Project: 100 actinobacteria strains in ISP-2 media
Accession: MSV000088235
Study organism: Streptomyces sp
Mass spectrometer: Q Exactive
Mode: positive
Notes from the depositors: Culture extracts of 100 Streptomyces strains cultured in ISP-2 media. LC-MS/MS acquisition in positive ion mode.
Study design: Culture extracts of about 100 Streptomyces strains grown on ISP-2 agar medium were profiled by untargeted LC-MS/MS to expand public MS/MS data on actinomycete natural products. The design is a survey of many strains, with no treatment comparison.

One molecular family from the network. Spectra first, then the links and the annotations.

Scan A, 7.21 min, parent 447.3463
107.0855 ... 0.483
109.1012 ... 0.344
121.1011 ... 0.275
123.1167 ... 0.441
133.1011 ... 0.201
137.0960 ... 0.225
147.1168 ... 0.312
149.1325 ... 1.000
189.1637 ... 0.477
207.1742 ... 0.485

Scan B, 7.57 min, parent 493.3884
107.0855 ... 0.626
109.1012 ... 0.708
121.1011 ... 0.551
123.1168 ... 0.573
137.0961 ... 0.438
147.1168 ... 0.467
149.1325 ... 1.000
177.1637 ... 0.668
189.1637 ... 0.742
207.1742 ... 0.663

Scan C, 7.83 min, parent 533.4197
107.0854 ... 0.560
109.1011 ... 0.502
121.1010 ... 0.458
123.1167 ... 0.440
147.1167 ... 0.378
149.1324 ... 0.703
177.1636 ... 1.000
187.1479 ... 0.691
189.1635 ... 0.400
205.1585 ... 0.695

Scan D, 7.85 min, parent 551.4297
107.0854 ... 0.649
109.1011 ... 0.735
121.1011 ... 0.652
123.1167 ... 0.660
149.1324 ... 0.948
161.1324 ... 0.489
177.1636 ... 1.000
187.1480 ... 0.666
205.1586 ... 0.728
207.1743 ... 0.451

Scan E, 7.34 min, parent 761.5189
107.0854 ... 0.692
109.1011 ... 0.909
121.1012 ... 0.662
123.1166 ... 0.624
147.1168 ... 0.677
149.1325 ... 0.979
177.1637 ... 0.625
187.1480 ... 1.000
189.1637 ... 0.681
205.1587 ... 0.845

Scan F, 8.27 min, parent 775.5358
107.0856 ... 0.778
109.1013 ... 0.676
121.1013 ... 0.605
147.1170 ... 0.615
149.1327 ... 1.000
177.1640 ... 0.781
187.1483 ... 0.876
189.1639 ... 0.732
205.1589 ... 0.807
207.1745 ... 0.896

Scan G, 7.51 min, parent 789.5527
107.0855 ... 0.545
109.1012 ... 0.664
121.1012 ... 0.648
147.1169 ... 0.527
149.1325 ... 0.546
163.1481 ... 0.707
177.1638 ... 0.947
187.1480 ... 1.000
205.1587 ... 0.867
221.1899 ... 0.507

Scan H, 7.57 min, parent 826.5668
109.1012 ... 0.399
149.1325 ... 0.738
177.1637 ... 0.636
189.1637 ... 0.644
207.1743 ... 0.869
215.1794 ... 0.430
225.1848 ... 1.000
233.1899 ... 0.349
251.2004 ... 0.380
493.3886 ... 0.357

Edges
F = E +CH2 (14.0169)
F = D +C12H16O4 (224.1060)
G = F +CH2 (14.0169)
F = C +C12H18O5 (242.1160)
F = A +C17H28O6 (328.1895)
H = F +H5NO2 (51.0310)
D = B +C3H6O (58.0413)

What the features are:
F: [M+H]+ of C45H74O10: Oligomycin C, CCC1C=CC=CCC(C)C(O)C(C)C(=O)C(C)C(O)C(C)C(=O)C(C)C(O)C(C)C=CC(=O)OC2C(C)C(CC1)OC1(CCC(C)C(CC(C)O)O1)C2C, or an isomer much like it.
E: Likely formula C44H72O10 ([M+H]+, ion C44H73O10+).
D: Best ion formula, uncertain: C33H59O6+.
G: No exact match. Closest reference: Oligomycin C, CCC1C=CC=CCC(C)C(O)C(C)C(=O)C(C)C(O)C(C)C(=O)C(C)C(O)C(C)C=CC(=O)OC2C(C)C(CC1)OC1(CCC(C)C(CC(C)O)O1)C2C ([M+H]+ 775.5355), shifted by +14.0157 (+CH2). Formula C46H76O10, [M+H]+. The scaffold is a hypothesis.
C: Best ion formula, uncertain: C33H57O5+.
A: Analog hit: Obeticholic acid | CCC1C(O)C2C3CCC(C(C)CCC(=O)O)C3(C)CCC2C2(C)CCC(O)CC12 | [M+H-H2O]+ | delta +44.0262 | +C2H4O. That gives C28H47O4+. The formula is firmer than the structure.
H: Main product ions: 225.1848 C14H25O2+, 207.1743 C14H23O+. Likely formula C45H76O12 ([M+NH4]+, ion C45H80NO12+).
B: The ion is C30H53O5+. Possibly an in-source product of H.
